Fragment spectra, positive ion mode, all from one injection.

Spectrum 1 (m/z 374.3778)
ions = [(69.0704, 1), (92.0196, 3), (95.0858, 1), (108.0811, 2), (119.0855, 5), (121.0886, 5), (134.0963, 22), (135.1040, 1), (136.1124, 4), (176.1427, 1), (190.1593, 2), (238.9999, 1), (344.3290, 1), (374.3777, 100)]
Composition C26H48N+; not identified further. Retention time: 7.3 min.
Peak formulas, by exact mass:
374.3777 = C26H48N+ precursor
190.1593 = C13H20N+
136.1124 = C9H14N+
134.0963 = C9H12N+
121.0886 = C8H11N+•
119.0855 = C9H11+
108.0811 = C7H10N+
95.0858 = C7H11+
69.0704 = C5H9+

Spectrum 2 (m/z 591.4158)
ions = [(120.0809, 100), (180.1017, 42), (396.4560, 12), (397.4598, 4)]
Ion C37H55N2O4+, likely [M+H]+ of C37H54N2O4; structure open. Class: Carboxylic acids and derivatives. Retention time: 7.3 min.
Peak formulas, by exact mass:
180.1017 = C10H14NO2+
120.0809 = C8H10N+
Ranked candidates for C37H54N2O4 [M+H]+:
CCCCCCCCC=CCCCCCCCC(=O)NC(Cc1ccccc1)C(=O)NC(Cc1ccccc1)C(=O)OC (in silico), p=0.17
not listed, p=0.83

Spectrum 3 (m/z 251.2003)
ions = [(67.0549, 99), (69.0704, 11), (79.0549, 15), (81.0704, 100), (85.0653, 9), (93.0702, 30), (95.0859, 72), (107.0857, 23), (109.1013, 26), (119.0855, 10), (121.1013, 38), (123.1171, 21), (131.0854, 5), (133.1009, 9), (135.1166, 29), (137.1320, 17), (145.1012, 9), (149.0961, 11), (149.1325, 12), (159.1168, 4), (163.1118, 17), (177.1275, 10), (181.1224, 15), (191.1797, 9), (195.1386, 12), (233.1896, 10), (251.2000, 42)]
Composition C16H27O2+; not identified further. Class: Fatty Acyls. Retention time: 7.4 min.
Peak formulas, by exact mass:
251.2000 = C16H27O2+ precursor
195.1386 = C12H19O2+ (loss of C4H8)
191.1797 = C14H23+ (loss of C2H4O2)
181.1224 = C11H17O2+ (loss of C5H10)
177.1275 = C12H17O+ (loss of C4H10O)
163.1118 = C11H15O+ (loss of C5H12O)
149.1325 = C11H17+
149.0961 = C10H13O+
137.1320 = C10H17+
135.1166 = C10H15+
133.1009 = C10H13+
131.0854 = C10H11+
123.1171 = C9H15+
121.1013 = C9H13+
119.0855 = C9H11+
109.1013 = C8H13+
107.0857 = C8H11+
95.0859 = C7H11+
93.0702 = C7H9+
85.0653 = C5H9O+
81.0704 = C6H9+
79.0549 = C6H7+
69.0704 = C5H9+
67.0549 = C5H7+

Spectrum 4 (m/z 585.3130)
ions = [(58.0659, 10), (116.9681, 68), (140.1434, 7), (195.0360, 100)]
Unknown. Retention time: 7.4 min.

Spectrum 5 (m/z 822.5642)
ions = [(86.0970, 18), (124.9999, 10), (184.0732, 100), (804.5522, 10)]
Ion C46H81NO9P+, likely [M+H]+ of C46H80NO9P; structure open. Class: Glycerophospholipids. Retention time: 7.5 min.
Peak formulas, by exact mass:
184.0732 = C5H15NO4P+
124.9999 = C2H6O4P+
86.0970 = C5H12N+

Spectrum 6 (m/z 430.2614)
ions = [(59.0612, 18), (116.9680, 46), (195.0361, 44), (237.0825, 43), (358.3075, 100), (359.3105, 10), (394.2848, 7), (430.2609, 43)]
No annotation. Retention time: 7.5 min.

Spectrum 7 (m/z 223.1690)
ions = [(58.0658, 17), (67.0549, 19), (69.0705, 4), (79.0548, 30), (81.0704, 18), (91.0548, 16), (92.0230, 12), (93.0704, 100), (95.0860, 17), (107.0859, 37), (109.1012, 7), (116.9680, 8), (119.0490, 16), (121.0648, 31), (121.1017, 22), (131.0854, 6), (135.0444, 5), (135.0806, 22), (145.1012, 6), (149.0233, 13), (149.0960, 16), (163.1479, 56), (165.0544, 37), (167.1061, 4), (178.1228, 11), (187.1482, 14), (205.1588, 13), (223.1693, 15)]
Composition C14H23O2+; not identified further. Retention time: 7.5 min.
Peak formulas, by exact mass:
223.1693 = C14H23O2+ precursor
205.1588 = C14H21O+ (loss of H2O)
187.1482 = C14H19+ (loss of 2 H2O)
163.1479 = C12H19+ (loss of C2H4O2)
149.0960 = C10H13O+ (loss of C4H10O)
145.1012 = C11H13+ (loss of C3H10O2)
135.0806 = C9H11O+ (loss of C5H12O)
121.1017 = C9H13+
121.0648 = C8H9O+
119.0490 = C8H7O+
109.1012 = C8H13+
107.0859 = C8H11+
95.0860 = C7H11+
93.0704 = C7H9+
91.0548 = C7H7+
81.0704 = C6H9+
79.0548 = C6H7+
69.0705 = C5H9+
67.0549 = C5H7+

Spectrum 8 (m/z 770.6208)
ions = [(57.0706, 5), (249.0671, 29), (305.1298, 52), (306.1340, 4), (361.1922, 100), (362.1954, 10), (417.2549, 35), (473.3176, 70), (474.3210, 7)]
Not annotated. Retention time: 7.5 min.

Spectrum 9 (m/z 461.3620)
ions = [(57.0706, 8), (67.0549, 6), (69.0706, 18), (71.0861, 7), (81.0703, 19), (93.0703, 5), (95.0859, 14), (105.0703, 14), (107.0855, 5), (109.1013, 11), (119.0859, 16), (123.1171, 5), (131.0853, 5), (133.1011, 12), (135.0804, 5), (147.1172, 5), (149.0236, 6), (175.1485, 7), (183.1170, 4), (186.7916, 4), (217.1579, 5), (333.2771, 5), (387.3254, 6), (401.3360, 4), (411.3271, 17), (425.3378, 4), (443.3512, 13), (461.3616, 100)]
Composition C29H49O4+; not identified further. Retention time: 7.5 min.
Peak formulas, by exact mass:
461.3616 = C29H49O4+ precursor
411.3271 = C28H43O2+ (loss of CH6O2)
183.1170 = C14H15+
175.1485 = C13H19+
149.0236 = C8H5O3+
147.1172 = C11H15+
135.0804 = C9H11O+
133.1011 = C10H13+
131.0853 = C10H11+
123.1171 = C9H15+
119.0859 = C9H11+
109.1013 = C8H13+
107.0855 = C8H11+
105.0703 = C8H9+
95.0859 = C7H11+
93.0703 = C7H9+
81.0703 = C6H9+
71.0861 = C5H11+
69.0706 = C5H9+
67.0549 = C5H7+
57.0706 = C4H9+

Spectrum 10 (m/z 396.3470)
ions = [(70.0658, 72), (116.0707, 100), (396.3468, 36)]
Ion C24H46NO3+, likely [M+H]+ of C24H45NO3; structure open. Class: Carboxylic acids and derivatives. Retention time: 7.6 min.
Peak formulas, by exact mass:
396.3468 = C24H46NO3+ precursor
116.0707 = C5H10NO2+
70.0658 = C4H8N+
Ranked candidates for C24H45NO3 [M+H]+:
1-nonadecanoylpyrrolidine-2-carboxylic acid, CCCCCCCCCCCCCCCCCCC(=O)N1CCCC1C(=O)O (in silico), p=0.21
not listed, p=0.79

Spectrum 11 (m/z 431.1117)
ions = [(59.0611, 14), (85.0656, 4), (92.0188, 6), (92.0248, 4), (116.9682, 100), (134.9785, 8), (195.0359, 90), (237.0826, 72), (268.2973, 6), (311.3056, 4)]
Not annotated. Retention time: 7.7 min.

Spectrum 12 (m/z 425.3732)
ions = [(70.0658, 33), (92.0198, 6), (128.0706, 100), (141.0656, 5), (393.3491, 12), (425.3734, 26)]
Ion C25H49N2O3+, likely [M+H]+ of C25H48N2O3; structure open. Retention time: 7.9 min.
Peak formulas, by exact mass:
425.3734 = C25H49N2O3+ precursor
393.3491 = C24H45N2O2+ (loss of CH4O)
141.0656 = C6H9N2O2+
128.0706 = C6H10NO2+
70.0658 = C4H8N+
Ranked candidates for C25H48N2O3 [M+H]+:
CCCCCCCCCCCCCCCCCCNC(=O)C1CCCN1C(=O)OC (in silico), p=0.16
not listed, p=0.84

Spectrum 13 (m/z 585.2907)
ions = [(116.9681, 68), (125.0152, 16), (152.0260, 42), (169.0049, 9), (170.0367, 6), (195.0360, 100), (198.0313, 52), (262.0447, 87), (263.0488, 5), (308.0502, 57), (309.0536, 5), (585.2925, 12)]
Unassigned. Retention time: 7.9 min.

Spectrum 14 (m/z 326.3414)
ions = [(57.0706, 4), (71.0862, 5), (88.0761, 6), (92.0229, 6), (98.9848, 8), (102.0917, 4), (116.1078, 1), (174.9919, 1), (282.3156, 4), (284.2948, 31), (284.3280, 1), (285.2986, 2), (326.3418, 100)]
Ion C21H44NO+, likely [M+H]+ of C21H43NO; structure open. Class: Fatty Acyls. Retention time: 8.0 min.
Peak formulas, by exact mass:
326.3418 = C21H44NO+ precursor
284.2948 = C18H38NO+ (loss of C3H6)
282.3156 = C19H40N+ (loss of C2H4O)
116.1078 = C6H14NO+
102.0917 = C5H12NO+
88.0761 = C4H10NO+
71.0862 = C5H11+
57.0706 = C4H9+
Ranked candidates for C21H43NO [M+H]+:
N-propan-2-yloctadecanamide, CCCCCCCCCCCCCCCCCC(=O)NC(C)C, p=0.44
16-methyl-N-propan-2-ylheptadecanamide, CC(C)CCCCCCCCCCCCCCC(=O)NC(C)C, p=0.03
not listed, p=0.53

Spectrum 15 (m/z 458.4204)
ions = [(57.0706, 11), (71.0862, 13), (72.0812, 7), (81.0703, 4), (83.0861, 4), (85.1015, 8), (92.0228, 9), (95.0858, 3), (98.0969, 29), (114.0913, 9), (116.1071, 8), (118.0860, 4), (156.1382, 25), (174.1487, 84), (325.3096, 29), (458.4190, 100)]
Composition C27H56NO4+; not identified further. Class: Fatty Acyls. Retention time: 8.0 min.
Peak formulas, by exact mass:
458.4190 = C27H56NO4+ precursor
174.1487 = C9H20NO2+
156.1382 = C9H18NO+
118.0860 = C5H12NO2+
116.1071 = C6H14NO+
114.0913 = C6H12NO+
98.0969 = C6H12N+
95.0858 = C7H11+
85.1015 = C6H13+
83.0861 = C6H11+
81.0703 = C6H9+
72.0812 = C4H10N+
71.0862 = C5H11+
57.0706 = C4H9+

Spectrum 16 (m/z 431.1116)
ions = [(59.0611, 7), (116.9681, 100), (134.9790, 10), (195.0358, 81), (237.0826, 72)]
Not annotated. Retention time: 8.1 min.

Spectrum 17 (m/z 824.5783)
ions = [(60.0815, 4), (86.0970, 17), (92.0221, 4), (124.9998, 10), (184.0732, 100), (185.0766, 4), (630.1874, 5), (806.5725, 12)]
[M+H]+ of PC 38:5;O, C46H82NO9P. Retention time: 8.1 min.
Peak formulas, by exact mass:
806.5725 = C46H81NO8P+ (loss of H2O)
184.0732 = C5H15NO4P+
124.9998 = C2H6O4P+
86.0970 = C5H12N+
60.0815 = C3H10N+

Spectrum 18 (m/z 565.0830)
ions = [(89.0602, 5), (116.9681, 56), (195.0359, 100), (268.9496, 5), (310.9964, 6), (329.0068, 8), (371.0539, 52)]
Unassigned. Retention time: 8.2 min.

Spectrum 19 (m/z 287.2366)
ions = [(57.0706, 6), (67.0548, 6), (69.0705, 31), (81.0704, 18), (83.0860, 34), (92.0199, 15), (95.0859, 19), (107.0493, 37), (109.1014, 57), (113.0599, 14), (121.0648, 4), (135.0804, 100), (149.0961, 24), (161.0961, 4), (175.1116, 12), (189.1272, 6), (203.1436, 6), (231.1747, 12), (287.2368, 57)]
Composition C20H31O+; not identified further. Retention time: 8.2 min.
Peak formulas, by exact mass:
287.2368 = C20H31O+ precursor
231.1747 = C16H23O+ (loss of C4H8)
203.1436 = C14H19O+ (loss of C6H12)
189.1272 = C13H17O+ (loss of C7H14)
175.1116 = C12H15O+
161.0961 = C11H13O+
149.0961 = C10H13O+
135.0804 = C9H11O+
121.0648 = C8H9O+
109.1014 = C8H13+
107.0493 = C7H7O+
95.0859 = C7H11+
83.0860 = C6H11+
81.0704 = C6H9+
69.0705 = C5H9+
67.0548 = C5H7+
57.0706 = C4H9+

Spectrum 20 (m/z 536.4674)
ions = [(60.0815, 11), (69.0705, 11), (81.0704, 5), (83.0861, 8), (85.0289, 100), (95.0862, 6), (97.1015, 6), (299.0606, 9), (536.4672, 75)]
[M+H]+ of CAR 26:2, C33H61NO4. Retention time: 8.2 min.
Peak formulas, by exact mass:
536.4672 = C33H62NO4+ precursor
97.1015 = C7H13+
95.0862 = C7H11+
85.0289 = C4H5O2+
83.0861 = C6H11+
81.0704 = C6H9+
69.0705 = C5H9+
60.0815 = C3H10N+

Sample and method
Species: Homo sapiens
Acquired on: Q-Exactive MS
Study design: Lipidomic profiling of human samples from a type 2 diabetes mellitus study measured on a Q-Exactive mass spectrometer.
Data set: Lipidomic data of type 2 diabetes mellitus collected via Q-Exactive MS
Keywords: metabolomics
